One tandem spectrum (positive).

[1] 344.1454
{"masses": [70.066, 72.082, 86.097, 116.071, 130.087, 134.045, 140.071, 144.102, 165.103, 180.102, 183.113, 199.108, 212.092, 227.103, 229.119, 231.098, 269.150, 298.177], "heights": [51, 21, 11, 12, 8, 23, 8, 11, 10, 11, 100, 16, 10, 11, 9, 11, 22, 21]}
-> Likely formula C14H21N3O7 ([M+H]+, ion C14H22N3O7+). Confidence 0.96. It comes off at 6.0 min.
Assigned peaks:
70.066 C4H8N+
72.082 C4H10N+
86.097 C5H12N+
116.071 C5H10NO2+
130.087 C6H12NO2+
134.045 C4H8NO4+
140.071 C7H10NO2+
144.102 C7H14NO2+
165.103 C9H13N2O+ (C5H9NO6 lost)
180.102 C10H14NO2+ (C4H8N2O5 lost)
183.113 C9H15N2O2+ (C5H7NO5 lost)
199.108 C9H15N2O3+ (C5H7NO4 lost)
212.092 C10H14NO4+ (C4H8N2O3 lost)
227.103 C10H15N2O4+ (C4H7NO3 lost)
229.119 C10H17N2O4+ (C4H5NO3 lost)
269.150 C13H21N2O4+ (CHNO3 lost)

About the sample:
Source given for the study: cereal vinegar sediment (food)
MS platform: Q Exactive HF-X
Preparation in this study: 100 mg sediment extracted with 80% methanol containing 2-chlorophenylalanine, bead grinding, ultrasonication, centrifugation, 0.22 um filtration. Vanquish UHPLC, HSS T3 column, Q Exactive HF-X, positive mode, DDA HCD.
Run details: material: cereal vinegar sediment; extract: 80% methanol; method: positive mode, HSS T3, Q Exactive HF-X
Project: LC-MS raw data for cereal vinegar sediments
Tags: cereal vinegar sediment, LC-MS
